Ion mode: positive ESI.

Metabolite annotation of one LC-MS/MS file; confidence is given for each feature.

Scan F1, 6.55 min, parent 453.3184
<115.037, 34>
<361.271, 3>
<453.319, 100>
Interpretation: Ion formula C24H46NaO6+; adduct and structure open. (p = 0.92).
Annotated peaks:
  115.037 C3H8NaO3+
  361.271 C21H38NaO3+
  453.319 precursor

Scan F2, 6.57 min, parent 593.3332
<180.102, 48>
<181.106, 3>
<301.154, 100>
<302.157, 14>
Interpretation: Ion formula C33H45N4O6+; adduct and structure open. Likely class: Tetrapyrroles and derivatives. (p = 1.00).
Annotated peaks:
  180.102 C10H14NO2+
  301.154 C17H21N2O3+

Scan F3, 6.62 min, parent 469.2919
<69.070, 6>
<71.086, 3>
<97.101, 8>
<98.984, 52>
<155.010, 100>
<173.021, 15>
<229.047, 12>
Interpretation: [M+H]+ of LPG O-16:1, C22H45O8P. (p = 0.93).
Annotated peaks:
  69.070 C5H9+
  97.101 C7H13+
  98.984 H4O4P+
  155.010 C3H8O5P+
  173.021 C3H10O6P+
  229.047 C6H14O7P+

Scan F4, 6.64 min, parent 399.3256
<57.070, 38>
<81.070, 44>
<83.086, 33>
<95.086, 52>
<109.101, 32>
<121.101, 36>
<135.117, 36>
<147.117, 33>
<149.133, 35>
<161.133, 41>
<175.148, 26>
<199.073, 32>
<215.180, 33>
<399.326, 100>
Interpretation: C27H43O2+; most likely C27H46O4 as [M+H-2H2O]+. No structure assigned. Likely class: Steroids and steroid derivatives. (p = 0.73).
Possible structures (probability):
  3beta,7beta-Dihydroxy-5beta-cholestan-26-oic acid, CC(CCCC(C)C1CCC2C3C(O)CC4CC(O)CCC4(C)C3CCC12C)C(=O)O as [M+H-2H2O]+ (0.21)
  3-hydroxy-5-cholestenoic acid, CC(CCCC(C)C1CCC2C3CC=C4CC(O)CCC4(C)C3CCC12C)C(=O)O as [M+H-H2O]+ (0.20)
  other (0.59)
Annotated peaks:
  57.070 C4H9+
  81.070 C6H9+
  83.086 C6H11+
  95.086 C7H11+
  109.101 C8H13+
  121.101 C9H13+
  135.117 C10H15+
  147.117 C11H15+
  149.133 C11H17+
  161.133 C12H17+
  175.148 C13H19+
  215.180 C16H23+
  399.326 precursor

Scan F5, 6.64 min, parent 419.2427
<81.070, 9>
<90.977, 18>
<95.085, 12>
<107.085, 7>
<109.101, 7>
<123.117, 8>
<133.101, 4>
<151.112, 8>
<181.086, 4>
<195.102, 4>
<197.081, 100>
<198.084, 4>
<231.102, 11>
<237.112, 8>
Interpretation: Ion formula C24H35O6+; adduct and structure open. Likely class: Prenol lipids. (p = 0.99).
Annotated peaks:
  81.070 C6H9+
  95.085 C7H11+
  107.085 C8H11+
  109.101 C8H13+
  123.117 C9H15+
  151.112 C10H15O+
  181.086 C10H13O3+
  197.081 C10H13O4+
  231.102 C14H15O3+
  237.112 C13H17O4+

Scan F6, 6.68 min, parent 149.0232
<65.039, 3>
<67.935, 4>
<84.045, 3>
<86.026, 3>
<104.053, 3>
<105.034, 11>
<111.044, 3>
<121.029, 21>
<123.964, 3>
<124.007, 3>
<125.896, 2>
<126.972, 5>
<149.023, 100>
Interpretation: Ion formula C8H5O3+; adduct and structure open. (p = 1.00).
Annotated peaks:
  65.039 C5H5+
  105.034 C7H5O+
  121.029 C7H5O2+
  149.023 precursor

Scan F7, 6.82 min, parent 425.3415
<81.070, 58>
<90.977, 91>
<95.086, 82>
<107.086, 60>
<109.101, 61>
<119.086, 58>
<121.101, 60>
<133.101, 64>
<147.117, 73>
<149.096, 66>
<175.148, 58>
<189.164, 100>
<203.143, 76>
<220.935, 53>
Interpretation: Ion formula C29H45O2+; adduct and structure open. (p = 1.00).
Annotated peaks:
  81.070 C6H9+
  95.086 C7H11+
  107.086 C8H11+
  109.101 C8H13+
  119.086 C9H11+
  121.101 C9H13+
  133.101 C10H13+
  147.117 C11H15+
  149.096 C10H13O+
  175.148 C13H19+
  189.164 C14H21+
  203.143 C14H19O+

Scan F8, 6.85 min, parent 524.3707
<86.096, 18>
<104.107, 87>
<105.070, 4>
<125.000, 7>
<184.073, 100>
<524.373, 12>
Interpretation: [M+H]+ of LPC 18:0, C26H54NO7P (rule-based lipid annotation).
Annotated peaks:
  86.096 C5H12N+
  104.107 C5H14NO+
  125.000 C2H6O4P+
  184.073 C5H15NO4P+
  524.373 precursor

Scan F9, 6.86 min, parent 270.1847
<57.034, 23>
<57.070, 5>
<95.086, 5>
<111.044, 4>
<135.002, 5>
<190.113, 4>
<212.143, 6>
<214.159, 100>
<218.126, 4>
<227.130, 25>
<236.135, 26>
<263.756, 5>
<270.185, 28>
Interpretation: C18H24NO+; most likely C18H23NO as [M+H]+. No structure assigned. (p = 0.90).
Annotated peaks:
  57.034 C3H5O+
  57.070 C4H9+
  95.086 C7H11+
  212.143 C15H18N+
  214.159 C15H20N+
  227.130 C15H17NO+•
  270.185 precursor

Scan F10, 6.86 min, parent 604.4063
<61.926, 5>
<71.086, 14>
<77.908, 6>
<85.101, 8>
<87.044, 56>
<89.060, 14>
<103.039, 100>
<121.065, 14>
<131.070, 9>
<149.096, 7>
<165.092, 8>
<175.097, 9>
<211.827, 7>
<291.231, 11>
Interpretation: C31H58NO10+; most likely C31H54O10 as [M+NH4]+. No structure assigned. Likely class: Phenol ethers. (p = 0.96).
Possible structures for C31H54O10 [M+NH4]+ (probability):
  CCCCCCCCCc1ccc(OCCOCCOCCOCCOCCOCCOCCOCC(=O)O)cc1 (0.50)
  CCC(C)CCC(CC)c1ccc(OCCOCCOCCOCCOCCOCCOCCOCC(=O)O)cc1 (0.07)
  other (0.43)
Annotated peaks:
  71.086 C5H11+
  85.101 C6H13+
  87.044 C4H7O2+
  89.060 C4H9O2+
  103.039 C4H7O3+
  121.065 C8H9O+
  131.070 C6H11O3+
  149.096 C10H13O+
  165.092 C10H13O2+
  175.097 C8H15O4+
  291.231 C19H31O2+

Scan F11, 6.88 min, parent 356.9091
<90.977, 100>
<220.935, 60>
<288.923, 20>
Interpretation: No confident match or formula.

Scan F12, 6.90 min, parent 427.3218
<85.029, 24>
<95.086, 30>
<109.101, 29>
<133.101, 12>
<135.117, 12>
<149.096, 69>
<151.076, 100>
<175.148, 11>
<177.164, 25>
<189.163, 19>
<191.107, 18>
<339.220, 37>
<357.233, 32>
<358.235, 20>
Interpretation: Ion formula C28H43O3+; adduct and structure open. Likely class: Prenol lipids. (p = 0.97).
Annotated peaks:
  85.029 C4H5O2+
  95.086 C7H11+
  109.101 C8H13+
  133.101 C10H13+
  135.117 C10H15+
  149.096 C10H13O+
  151.076 C9H11O2+
  175.148 C13H19+
  177.164 C13H21+
  189.163 C14H21+
  191.107 C12H15O2+

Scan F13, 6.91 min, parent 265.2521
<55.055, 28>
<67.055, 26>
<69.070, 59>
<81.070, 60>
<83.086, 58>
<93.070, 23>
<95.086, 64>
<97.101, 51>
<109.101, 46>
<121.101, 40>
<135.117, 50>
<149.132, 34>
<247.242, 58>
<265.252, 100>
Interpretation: Ion formula C18H33O+; adduct and structure open. (p = 1.00).
Annotated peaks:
  55.055 C4H7+
  67.055 C5H7+
  69.070 C5H9+
  81.070 C6H9+
  83.086 C6H11+
  93.070 C7H9+
  95.086 C7H11+
  97.101 C7H13+
  109.101 C8H13+
  121.101 C9H13+
  135.117 C10H15+
  149.132 C11H17+
  247.242 C18H31+
  265.252 precursor

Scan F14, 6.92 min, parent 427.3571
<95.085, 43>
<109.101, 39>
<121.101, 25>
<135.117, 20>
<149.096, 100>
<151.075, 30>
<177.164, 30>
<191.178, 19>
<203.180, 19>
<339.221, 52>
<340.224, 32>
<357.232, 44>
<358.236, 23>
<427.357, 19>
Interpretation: Ion formula C29H47O2+; adduct and structure open. (p = 0.99).
Annotated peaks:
  95.085 C7H11+
  109.101 C8H13+
  121.101 C9H13+
  135.117 C10H15+
  149.096 C10H13O+
  151.075 C9H11O2+
  177.164 C13H21+
  203.180 C15H23+
  427.357 precursor

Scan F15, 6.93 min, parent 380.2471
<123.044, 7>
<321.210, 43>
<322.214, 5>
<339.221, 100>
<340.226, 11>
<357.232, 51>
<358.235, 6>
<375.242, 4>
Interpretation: No annotation.

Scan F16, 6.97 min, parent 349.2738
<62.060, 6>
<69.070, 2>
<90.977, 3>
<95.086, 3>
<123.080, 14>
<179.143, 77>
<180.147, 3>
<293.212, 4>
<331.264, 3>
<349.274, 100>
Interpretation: Ion formula C22H37O3+; adduct and structure open. (p = 0.99).
Annotated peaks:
  95.086 C7H11+
  123.080 C8H11O+
  179.143 C12H19O+
  293.212 C18H29O3+
  349.274 precursor

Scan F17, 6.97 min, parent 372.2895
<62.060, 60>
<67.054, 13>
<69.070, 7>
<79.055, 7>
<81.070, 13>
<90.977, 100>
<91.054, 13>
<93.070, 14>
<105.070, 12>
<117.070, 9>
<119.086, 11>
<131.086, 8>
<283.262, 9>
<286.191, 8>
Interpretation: Level 3: NAE 22:6 | C24H37NO2 | [M+H]+.
Annotated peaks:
  62.060 C2H8NO+
  67.054 C5H7+
  69.070 C5H9+
  79.055 C6H7+
  81.070 C6H9+
  91.054 C7H7+
  93.070 C7H9+
  105.070 C8H9+
  117.070 C9H9+
  119.086 C9H11+
  131.086 C10H11+
  283.262 C18H35O2+

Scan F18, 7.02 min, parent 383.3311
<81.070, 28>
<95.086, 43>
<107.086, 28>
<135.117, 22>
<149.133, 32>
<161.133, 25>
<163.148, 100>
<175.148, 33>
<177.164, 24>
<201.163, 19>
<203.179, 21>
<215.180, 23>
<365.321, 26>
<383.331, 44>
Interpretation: Ion formula C27H43O+; adduct and structure open. Likely class: Steroids and steroid derivatives. (p = 1.00).
Annotated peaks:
  81.070 C6H9+
  95.086 C7H11+
  107.086 C8H11+
  135.117 C10H15+
  149.133 C11H17+
  161.133 C12H17+
  163.148 C12H19+
  175.148 C13H19+
  177.164 C13H21+
  201.163 C15H21+
  203.179 C15H23+
  215.180 C16H23+
  365.321 C27H41+
  383.331 precursor

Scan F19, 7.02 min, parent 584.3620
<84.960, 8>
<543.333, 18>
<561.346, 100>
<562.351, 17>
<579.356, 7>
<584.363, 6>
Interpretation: No annotation.

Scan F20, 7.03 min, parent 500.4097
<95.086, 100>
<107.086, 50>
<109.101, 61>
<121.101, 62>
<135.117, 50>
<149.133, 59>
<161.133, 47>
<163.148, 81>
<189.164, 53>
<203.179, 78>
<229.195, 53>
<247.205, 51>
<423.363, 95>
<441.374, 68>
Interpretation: Tentative composition C32H54NO3+. (p = 0.76).
Annotated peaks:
  95.086 C7H11+
  107.086 C8H11+
  109.101 C8H13+
  121.101 C9H13+
  135.117 C10H15+
  149.133 C11H17+
  161.133 C12H17+
  163.148 C12H19+
  189.164 C14H21+
  203.179 C15H23+
  229.195 C17H25+
  247.205 C17H27O+
  423.363 C30H47O+
  441.374 C30H49O2+

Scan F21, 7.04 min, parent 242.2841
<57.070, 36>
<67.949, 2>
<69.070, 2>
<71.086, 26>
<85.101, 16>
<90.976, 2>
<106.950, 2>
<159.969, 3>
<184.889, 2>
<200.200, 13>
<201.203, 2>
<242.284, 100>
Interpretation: Ion formula C16H36N+; adduct and structure open. Likely class: Organonitrogen compounds. (p = 1.00).
Annotated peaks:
  57.070 C4H9+
  69.070 C5H9+
  71.086 C5H11+
  85.101 C6H13+
  242.284 precursor

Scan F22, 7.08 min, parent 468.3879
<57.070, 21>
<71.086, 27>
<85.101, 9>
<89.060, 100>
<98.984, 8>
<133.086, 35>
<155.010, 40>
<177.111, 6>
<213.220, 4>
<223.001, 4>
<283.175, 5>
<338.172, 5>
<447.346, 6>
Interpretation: C24H54NO7+; most likely C24H50O7 as [M+NH4]+. No structure assigned. (p = 0.94).
Possible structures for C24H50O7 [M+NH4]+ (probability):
  Hexaethylene glycol monododecyl ether, CCCCCCCCCCCCOCCOCCOCCOCCOCCOCCO (0.50)
  other (0.50)
Annotated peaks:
  57.070 C4H9+
  71.086 C5H11+
  85.101 C6H13+
  283.175 C12H27O7+

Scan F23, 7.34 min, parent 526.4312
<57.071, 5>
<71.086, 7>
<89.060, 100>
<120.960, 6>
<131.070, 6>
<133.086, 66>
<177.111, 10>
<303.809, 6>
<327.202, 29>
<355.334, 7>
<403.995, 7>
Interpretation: C27H60NO8+; most likely C27H56O8 as [M+NH4]+. No structure assigned. (p = 0.97).
Possible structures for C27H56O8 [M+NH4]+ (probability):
  CCCCCCCCCCCCCOCCOCCOCCOCCOCCOCCOCCO (0.19)
  CCCCCCCCCCCC(C)OCCOCCOCCOCCOCCOCCOCCO (in silico) (0.10)
  other (0.71)
Annotated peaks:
  57.071 C4H9+
  71.086 C5H11+
  131.070 C6H11O3+
  327.202 C14H31O8+

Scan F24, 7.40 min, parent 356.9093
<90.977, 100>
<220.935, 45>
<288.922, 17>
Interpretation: Unassigned.

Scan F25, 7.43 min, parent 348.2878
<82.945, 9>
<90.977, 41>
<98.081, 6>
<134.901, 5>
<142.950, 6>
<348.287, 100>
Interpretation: No confident match or formula.

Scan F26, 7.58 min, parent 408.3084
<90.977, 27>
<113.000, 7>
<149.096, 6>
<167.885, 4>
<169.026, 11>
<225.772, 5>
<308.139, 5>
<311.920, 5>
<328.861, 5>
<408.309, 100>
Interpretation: Not annotated.

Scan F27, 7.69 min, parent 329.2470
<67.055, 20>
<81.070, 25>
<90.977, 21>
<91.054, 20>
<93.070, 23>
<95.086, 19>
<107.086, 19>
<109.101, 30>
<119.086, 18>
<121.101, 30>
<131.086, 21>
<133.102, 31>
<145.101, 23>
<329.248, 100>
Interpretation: Ion formula C22H33O2+; adduct and structure open. Likely class: Fatty Acyls. (p = 1.00).
Annotated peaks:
  67.055 C5H7+
  81.070 C6H9+
  91.054 C7H7+
  93.070 C7H9+
  95.086 C7H11+
  107.086 C8H11+
  109.101 C8H13+
  119.086 C9H11+
  121.101 C9H13+
  131.086 C10H11+
  133.102 C10H13+
  145.101 C11H13+
  329.248 precursor

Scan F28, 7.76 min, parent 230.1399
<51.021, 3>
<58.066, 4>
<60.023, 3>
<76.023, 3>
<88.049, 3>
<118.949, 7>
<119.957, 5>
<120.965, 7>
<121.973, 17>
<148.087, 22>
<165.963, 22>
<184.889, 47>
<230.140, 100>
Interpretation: No annotation.

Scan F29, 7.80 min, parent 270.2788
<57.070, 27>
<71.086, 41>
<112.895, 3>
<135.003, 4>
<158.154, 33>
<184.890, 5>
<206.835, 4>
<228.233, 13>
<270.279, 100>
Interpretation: C17H36NO+; most likely C17H35NO as [M+H]+. No structure assigned. (p = 0.95).
Possible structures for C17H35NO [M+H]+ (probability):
  N-octylnonanamide, CCCCCCCCNC(=O)CCCCCCCC (0.14)
  N,N-bis(2-ethylhexyl)formamide, CCCCC(CC)CN(C=O)CC(CC)CCCC (0.12)
  N,N-dioctylformamide, CCCCCCCCN(C=O)CCCCCCCC (0.04)
  7-methyl-N-octyloctanamide, CCCCCCCCNC(=O)CCCCCC(C)C (0.04)
  other (0.66)
Annotated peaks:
  57.070 C4H9+
  71.086 C5H11+
  158.154 C9H20NO+
  228.233 C14H30NO+
  270.279 precursor

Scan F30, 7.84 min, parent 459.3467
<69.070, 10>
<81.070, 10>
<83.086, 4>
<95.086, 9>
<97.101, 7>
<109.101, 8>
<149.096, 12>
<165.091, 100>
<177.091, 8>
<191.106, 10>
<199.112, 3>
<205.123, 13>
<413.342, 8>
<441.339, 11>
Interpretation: Ion formula C29H47O4+; adduct and structure open. Likely class: Prenol lipids. (p = 1.00).
Annotated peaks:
  69.070 C5H9+
  81.070 C6H9+
  95.086 C7H11+
  97.101 C7H13+
  109.101 C8H13+
  149.096 C10H13O+
  165.091 C10H13O2+
  177.091 C11H13O2+
  191.106 C12H15O2+
  205.123 C13H17O2+
  413.342 C28H45O2+
  441.339 C29H45O3+

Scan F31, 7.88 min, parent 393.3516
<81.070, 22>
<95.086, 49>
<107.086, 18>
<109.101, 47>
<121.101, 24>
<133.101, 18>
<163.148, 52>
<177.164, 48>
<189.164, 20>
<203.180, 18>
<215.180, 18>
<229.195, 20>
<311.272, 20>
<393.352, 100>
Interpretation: Ion formula C29H45+; adduct and structure open. (p = 1.00).
Annotated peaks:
  81.070 C6H9+
  95.086 C7H11+
  107.086 C8H11+
  109.101 C8H13+
  121.101 C9H13+
  133.101 C10H13+
  163.148 C12H19+
  177.164 C13H21+
  189.164 C14H21+
  203.180 C15H23+
  215.180 C16H23+
  229.195 C17H25+
  393.352 precursor

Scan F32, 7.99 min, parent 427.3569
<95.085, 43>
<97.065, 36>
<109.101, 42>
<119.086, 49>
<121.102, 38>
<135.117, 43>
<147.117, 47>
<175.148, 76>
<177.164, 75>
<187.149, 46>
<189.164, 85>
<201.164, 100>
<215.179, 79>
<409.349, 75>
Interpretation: Ion formula C29H47O2+; adduct and structure open. (p = 1.00).
Annotated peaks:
  95.085 C7H11+
  97.065 C6H9O+
  109.101 C8H13+
  119.086 C9H11+
  121.102 C9H13+
  135.117 C10H15+
  147.117 C11H15+
  175.148 C13H19+
  177.164 C13H21+
  187.149 C14H19+
  189.164 C14H21+
  201.164 C15H21+
  215.179 C16H23+
  409.349 C29H45O+

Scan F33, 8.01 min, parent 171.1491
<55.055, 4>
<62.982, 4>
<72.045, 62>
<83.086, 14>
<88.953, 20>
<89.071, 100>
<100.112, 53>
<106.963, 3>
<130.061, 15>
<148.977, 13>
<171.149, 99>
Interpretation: C9H19N2O+; most likely C9H18N2O as [M+H]+. No structure assigned. (p = 0.94).
Annotated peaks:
  55.055 C4H7+
  72.045 C3H6NO+
  83.086 C6H11+
  89.071 C3H9N2O+
  100.112 C6H14N+
  171.149 precursor
